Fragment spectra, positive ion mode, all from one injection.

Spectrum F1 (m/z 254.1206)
{"data": [[61.011, 610, "C2H5S+"], [105.001, 380], [130.963, 420], [148.112, 10000, "C10H14N+"], [148.973, 530], [150.128, 360], [158.096, 540, "C11H12N+ (loss of C2H8O2S)"], [172.112, 540, "C12H14N+ (loss of CH6O2S)"], [173.120, 960], [176.106, 1000, "C11H14NO+ (loss of C2H6OS)"], [189.976, 810], [191.130, 1790, "C12H17NO+•"], [236.110, 290], [254.121, 1331, "C13H20NO2S+ precursor"]]}
Call: Best formula C13H19NO2S as [M+H]+; not identified further. Energy setting: 27.5.

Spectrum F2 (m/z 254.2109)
{"data": [[55.055, 710, "C4H7+"], [67.055, 650, "C5H7+"], [83.086, 780, "C6H11+"], [85.029, 1030, "C4H5O2+"], [93.070, 1190, "C7H9+"], [95.086, 4980, "C7H11+"], [100.112, 7759, "C6H14N+"], [101.060, 420, "C5H9O2+"], [109.101, 2180, "C8H13+"], [113.060, 630, "C6H9O2+"], [119.086, 1620, "C9H11+"], [137.096, 2710, "C9H13O+"], [155.106, 10000, "C9H15O2+ (loss of C6H13N)"], [254.211, 3811, "C15H28NO2+ precursor"]]}
Call: The ion is C15H28NO2+. (p = 0.99). Energy setting: 27.5.

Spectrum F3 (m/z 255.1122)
{"data": [[69.071, 1760, "C5H9+"], [93.070, 1020, "C7H9+"], [97.065, 960, "C6H9O+"], [135.117, 2959], [153.127, 1130], [182.096, 960, "C13H12N+ (loss of C2H3NO2)"], [199.123, 2180, "C13H15N2+ (loss of C2O2)"], [211.086, 1060, "C13H11N2O+ (loss of C2H4O)"], [212.092, 2090], [225.065, 1120, "C13H9N2O2+ (loss of C2H6)"], [227.082, 2070, "C13H11N2O2+ (loss of C2H4)"], [227.117, 6162, "C14H15N2O+ (loss of CO)"], [240.089, 3369, "C14H12N2O2+•"], [255.112, 10000, "C15H15N2O2+ precursor"]]}
Call: Ion C15H15N2O2+, likely [M+H]+ of C15H14N2O2; structure open. (p = 0.86). Energy setting: 27.5.

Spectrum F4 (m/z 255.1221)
{"data": [[83.050, 3091, "C5H7O+"], [107.049, 2791, "C7H7O+"], [107.086, 2500, "C8H11+"], [109.065, 4409, "C7H9O+"], [125.060, 3740, "C7H9O2+"], [135.044, 4290, "C8H7O2+"], [135.080, 3401, "C9H11O+"], [149.096, 2629, "C10H13O+"], [153.054, 10000, "C8H9O3+"], [173.096, 2649, "C12H13O+ (loss of CH6O4)"], [179.106, 3120, "C11H15O2+ (loss of C2H4O3)"], [191.106, 2200, "C12H15O2+ (loss of CH2O2 + H2O)"], [199.060, 3191, "C9H11O5+ (loss of C4H8)"], [255.122, 2629, "C13H19O5+ precursor"]]}
Call: Ion C13H19O5+, likely [M+H]+ of C13H18O5; structure open. (p = 0.94). Energy setting: 27.5.

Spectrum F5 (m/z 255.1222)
{"data": [[81.070, 2690, "C6H9+"], [83.050, 2871, "C5H7O+"], [97.065, 2900, "C6H9O+"], [107.049, 3359, "C7H7O+"], [107.086, 3779, "C8H11+"], [109.065, 4851, "C7H9O+"], [125.060, 3120, "C7H9O2+"], [135.044, 4460, "C8H7O2+"], [135.080, 3911, "C9H11O+"], [153.054, 10000, "C8H9O3+"], [173.096, 2939, "C12H13O+ (loss of CH6O4)"], [179.107, 2450, "C11H15O2+ (loss of C2H4O3)"], [191.107, 2620, "C12H15O2+ (loss of CH2O2 + H2O)"], [199.061, 3359, "C9H11O5+ (loss of C4H8)"]]}
Call: Ion C13H19O5+, likely [M+H]+ of C13H18O5; structure open. (p = 0.93). Energy setting: 27.5.

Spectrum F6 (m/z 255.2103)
{"data": [[81.071, 3440, "C6H9+"], [95.086, 2690, "C7H11+"], [105.070, 2170, "C8H9+"], [107.086, 1379, "C8H11+"], [109.101, 1420, "C8H13+"], [119.086, 1420, "C9H11+"], [123.117, 1689, "C9H15+"], [133.101, 1570, "C10H13+"], [145.101, 1820, "C11H13+"], [147.117, 2030, "C11H15+"], [159.117, 1650, "C12H15+ (loss of C7H12)"], [199.148, 1310, "C15H19+ (loss of C4H8)"], [214.252, 2170], [255.210, 10000, "C19H27+ precursor"]]}
Call: The ion is C19H27+. (p = 1.00). Energy setting: 27.5.

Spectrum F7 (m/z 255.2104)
{"data": [[67.055, 1010, "C5H7+"], [81.071, 3311, "C6H9+"], [95.086, 2330, "C7H11+"], [105.070, 1730, "C8H9+"], [107.086, 1120, "C8H11+"], [109.102, 1730, "C8H13+"], [119.086, 1040, "C9H11+"], [123.117, 1680, "C9H15+"], [133.101, 1560, "C10H13+"], [145.101, 1620, "C11H13+"], [147.117, 2000, "C11H15+"], [159.117, 1720, "C12H15+ (loss of C7H12)"], [199.148, 1200, "C15H19+ (loss of C4H8)"], [255.210, 10000, "C19H27+ precursor"]]}
Call: The ion is C19H27+. Class: Steroids and steroid derivatives. (p = 1.00). Energy setting: 27.5.
Candidates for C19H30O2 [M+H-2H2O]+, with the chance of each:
- CC12C=CCC1C1C(O)CC3CC(O)CCC3(C)C1CC2 (10%)
- not listed (90%)

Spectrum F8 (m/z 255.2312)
{"data": [[55.055, 4431, "C4H7+"], [57.071, 10000, "C4H9+"], [69.070, 9692, "C5H9+"], [71.086, 6641, "C5H11+"], [81.070, 6201, "C6H9+"], [83.086, 8672, "C6H11+"], [85.102, 3721, "C6H13+"], [95.086, 6138, "C7H11+"], [97.102, 5801, "C7H13+"], [107.086, 4121, "C8H11+"], [135.116, 4399, "C10H15+"], [149.132, 3860], [214.252, 7002], [219.211, 5869, "C16H27+ (loss of 2 H2O)"]]}
Call: The ion is C16H31O2+. Class: Fatty Acyls. (p = 1.00). Energy setting: 27.5.

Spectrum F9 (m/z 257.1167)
{"data": [[81.070, 1907, "C6H9+"], [97.065, 1699, "C6H9O+"], [111.044, 1227, "C6H7O2+"], [129.070, 1396, "C10H9+"], [141.070, 10000, "C11H9+"], [143.085, 1340, "C11H11+"], [155.085, 3454, "C12H11+"], [163.075, 1793, "C10H11O2+ (loss of C6H6O)"], [169.101, 2114, "C13H13+ (loss of C3H4O3)"], [183.117, 2076, "C14H15+ (loss of C2H2O3)"], [197.132, 2321], [213.127, 4719, "C15H17O+ (loss of CO2)"], [239.106, 6871, "C16H15O2+ (loss of H2O)"], [257.117, 3228, "C16H17O3+ precursor"]]}
Call: The ion is C16H17O3+. (p = 0.99). Energy setting: 27.5.

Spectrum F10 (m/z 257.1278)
{"data": [[139.018, 1331], [144.023, 1429], [162.033, 1310], [184.112, 1070, "C13H14N+ (loss of C2H3NO2)"], [193.158, 1350], [200.094, 1090, "C12H12N2O+•"], [201.139, 1110, "C13H17N2+ (loss of C2O2)"], [212.107, 1710, "C14H14NO+ (loss of CH3NO)"], [213.065, 1130, "C12H9N2O2+ (loss of C3H8)"], [228.088, 2480], [229.098, 2390, "C13H13N2O2+ (loss of C2H4)"], [229.133, 5840, "C14H17N2O+ (loss of CO)"], [242.104, 3091, "C14H14N2O2+•"], [257.128, 10000, "C15H17N2O2+ precursor"]]}
Call: The ion is C15H17N2O2+. (p = 1.00). Energy setting: 27.5.

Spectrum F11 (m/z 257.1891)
{"data": [[81.070, 2271, "C6H9+"], [93.070, 2390, "C7H9+"], [95.086, 2200, "C7H11+"], [107.086, 2061, "C8H11+"], [121.101, 1940, "C9H13+"], [131.086, 1720, "C10H11+"], [135.080, 2080, "C9H11O+"], [147.080, 4700, "C10H11O+"], [149.132, 2600, "C11H17+"], [169.101, 2150, "C13H13+ (loss of C5H12O)"], [183.116, 2340, "C14H15+ (loss of C4H10O)"], [197.132, 3540, "C15H17+ (loss of C3H8O)"], [239.179, 3899, "C18H23+ (loss of H2O)"], [257.190, 10000, "C18H25O+ precursor"]]}
Call: The ion is C18H25O+. (p = 1.00). Energy setting: 27.5.

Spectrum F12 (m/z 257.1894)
{"data": [[95.086, 1880, "C7H11+"], [117.070, 1820, "C9H9+"], [129.070, 1660, "C10H9+"], [131.085, 2460, "C10H11+"], [143.085, 1830, "C11H11+"], [145.101, 7021, "C11H13+"], [153.018, 2539], [157.101, 1870, "C12H13+"], [159.117, 5132, "C12H15+ (loss of C6H10O)"], [173.132, 2159, "C13H17+ (loss of C5H8O)"], [183.117, 2340, "C14H15+ (loss of C4H10O)"], [185.132, 8311, "C14H17+ (loss of C4H8O)"], [239.179, 3511, "C18H23+ (loss of H2O)"], [257.189, 10000, "C18H25O+ precursor"]]}
Call: The ion is C18H25O+. (p = 1.00). Energy setting: 27.5.

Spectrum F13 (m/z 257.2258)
{"data": [[81.070, 3369, "C6H9+"], [95.086, 2820, "C7H11+"], [105.070, 2200, "C8H9+"], [109.101, 2700, "C8H13+"], [119.085, 2130, "C9H11+"], [133.101, 1570, "C10H13+"], [135.117, 1460, "C10H15+"], [147.117, 1740, "C11H15+"], [149.132, 1450, "C11H17+"], [161.132, 2260, "C12H17+ (loss of C7H12)"], [175.148, 3660, "C13H19+ (loss of C6H10)"], [187.147, 1331, "C14H19+ (loss of C5H10)"], [201.163, 2061, "C15H21+ (loss of C4H8)"], [257.226, 10000, "C19H29+ precursor"]]}
Call: The ion is C19H29+. Class: Steroids and steroid derivatives. (p = 1.00). Energy setting: 27.5.
Candidates, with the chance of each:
- Androstane-3,17-diol, CC12CCC3C(CCC4CC(O)CCC43C)C1CCC2O as [M+H-2H2O]+ (17%)
- CC12CCCC1C1CC=C3CC(O)CCC3(C)C1CC2 as [M+H-H2O]+ (9%)
- CC12CCCC=C1CCC1C2CCC2(C)C(O)CCC12 as [M+H-H2O]+ (9%)
- not listed (65%)

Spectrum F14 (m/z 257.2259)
{"data": [[81.070, 1830, "C6H9+"], [95.086, 2230, "C7H11+"], [105.070, 3459, "C8H9+"], [107.086, 1570, "C8H11+"], [109.101, 1591, "C8H13+"], [119.086, 1620, "C9H11+"], [121.101, 1040, "C9H13+"], [135.117, 1180, "C10H15+"], [147.117, 990, "C11H15+"], [149.132, 1620, "C11H17+"], [161.132, 1570, "C12H17+ (loss of C7H12)"], [201.164, 1760, "C15H21+ (loss of C4H8)"], [229.195, 1070, "C17H25+ (loss of C2H4)"], [257.226, 10000, "C19H29+ precursor"]]}
Call: The ion is C19H29+. (p = 1.00). Energy setting: 27.5.

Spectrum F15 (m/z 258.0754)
{"data": [[104.107, 560], [125.000, 90], [134.048, 70], [169.052, 260], [184.073, 90], [197.047, 3311, "C12H7NO2+•"], [198.054, 120], [214.050, 1250, "C12H8NO3+ (loss of C2H4O)"], [215.057, 380], [225.041, 760], [231.287, 70], [243.053, 510, "C13H9NO4+•"], [255.195, 70], [258.075, 10000, "C14H12NO4+ precursor"]]}
Call: Ion C14H12NO4+, likely [M+H]+ of C14H11NO4; structure open. (p = 0.97). Energy setting: 27.5.
Candidates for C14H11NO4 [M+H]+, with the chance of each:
- COc1ccc2c(c1OC)C(=O)c1c[nH]cc1C2=O (in silico) (14%)
- COc1ccc2c(c1OC)C(=CC#N)C=C(O)C2=O (12%)
- not listed (74%)

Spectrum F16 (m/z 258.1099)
{"data": [[60.082, 440, "C3H10N+"], [86.097, 1170, "C5H12N+"], [98.985, 110], [104.107, 10000, "C5H14NO+"], [125.000, 1730, "C2H6O4P+"], [184.073, 1140, "C5H15NO4P+ (loss of C3H6O2)"], [258.110, 1740, "C8H21NO6P+ precursor"]]}
Call: Putatively Glycero-3-phosphocholine (C8H21NO6P, [M]+): C[N+](C)(C)CCOP(=O)(O)OCC(O)CO. Compound class: Glycerophospholipids. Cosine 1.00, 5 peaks. Energy setting: 27.5.

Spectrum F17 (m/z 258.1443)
{"data": [[60.082, 420, "C3H10N+"], [84.045, 1281, "C4H6NO+"], [84.081, 5308, "C5H10N+"], [86.097, 1080, "C5H12N+"], [101.108, 280], [104.107, 10000, "C5H14NO+"], [125.000, 1639], [129.102, 10000, "C6H13N2O+"], [130.050, 720, "C5H8NO3+"], [184.073, 970], [195.112, 320], [240.134, 260], [241.117, 150], [258.143, 470, "C11H20N3O4+ precursor"]]}
Call: Ion C11H20N3O4+, likely [M+H]+ of C11H19N3O4; structure open. Class: Carboxylic acids and derivatives. (p = 0.86). Energy setting: 27.5.
Candidates, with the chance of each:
- NC(CCC(=O)NC1CCCCNC1=O)C(=O)O as [M+H]+ (in silico) (15%)
- gamma-Glutamyllysine, NCCCCC(NC(=O)CCC(N)C(=O)O)C(=O)O as [M+H-H2O]+ (4%)
- 4-amino-5-oxo-5-[(2-oxoazepan-3-yl)amino]pentanoic acid, NC(CCC(=O)O)C(=O)NC1CCCCNC1=O as [M+H]+ (3%)
- not listed (78%)

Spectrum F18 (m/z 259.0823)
{"data": [[83.049, 90], [97.065, 60], [98.976, 110], [116.986, 100], [170.071, 490, "C10H8N3+ (loss of C2H3NO3)"], [188.082, 2130, "C10H10N3O+ (loss of C2HNO2)"], [194.999, 100], [212.034, 260], [214.061, 180, "C11H8N3O2+ (loss of CH3NO)"], [215.056, 80], [216.077, 420, "C11H10N3O2+ (loss of HNCO)"], [232.071, 2380, "C11H10N3O3+ (loss of HCN)"], [234.087, 100], [259.082, 10000, "C12H11N4O3+ precursor"]]}
Call: Ion C12H11N4O3+, likely [M+H]+ of C12H10N4O3; structure open. Class: Pteridines and derivatives. (p = 0.97). Energy setting: 27.5.
Candidates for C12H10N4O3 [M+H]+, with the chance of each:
- 8-methoxy-7-methyl-1H-benzo[g]pteridine-2,4-dione, COc1cc2nc3[nH]c(=O)[nH]c(=O)c3nc2cc1C (9%)
- 11-hydroxylumichrome, Cc1cc2nc3[nH]c(=O)[nH]c(=O)c3nc2cc1CO (7%)
- not listed (84%)

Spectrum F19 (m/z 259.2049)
{"data": [[105.070, 3630, "C8H9+"], [117.070, 2610, "C9H9+"], [119.086, 3069, "C9H11+"], [131.085, 2939, "C10H11+"], [133.101, 5220, "C10H13+"], [145.101, 3181, "C11H13+"], [147.117, 3391, "C11H15+"], [159.116, 6831, "C12H15+"], [173.132, 4700, "C13H17+ (loss of C5H10O)"], [185.133, 2350, "C14H17+ (loss of C4H10O)"], [187.148, 3159, "C14H19+ (loss of C4H8O)"], [231.251, 2781], [241.195, 3640, "C18H25+ (loss of H2O)"], [259.206, 10000, "C18H27O+ precursor"]]}
Call: The ion is C18H27O+. Class: Fatty Acyls. (p = 1.00). Energy setting: 27.5.

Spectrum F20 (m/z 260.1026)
{"data": [[99.056, 2130, "C4H7N2O+"], [113.060, 350], [115.050, 3660, "C4H7N2O2+"], [127.050, 1210, "C5H7N2O2+"], [130.065, 8389, "C9H8N+"], [134.060, 2140, "C8H8NO+"], [146.060, 4719, "C9H8NO+"], [157.076, 3059, "C10H9N2+"], [158.060, 1310, "C10H8NO+"], [175.086, 1050, "C10H11N2O+ (loss of C3H3NO2)"], [185.071, 610, "C11H9N2O+ (loss of C2H5NO2)"], [214.097, 1510, "C12H12N3O+ (loss of CH2O2)"], [242.092, 10000, "C13H12N3O2+ (loss of H2O)"], [260.102, 3049, "C13H14N3O3+ precursor"]]}
Call: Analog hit: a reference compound | CC(C)CC1NC(=O)C2CC3(O)c4ccccc4NC3N2C1=O | [M+H]+ | delta -56.0626 | -C4H8. That gives C13H13N3O3 ([M+H]+). Treat the relationship as a lead only. Energy setting: 27.5.

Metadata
Organism listed for the study: Oryza sativa
Mass spectrometer: Q Exactive
Title: Reference metabolome of Oryza sativa, several tissues, redundant spectra removed
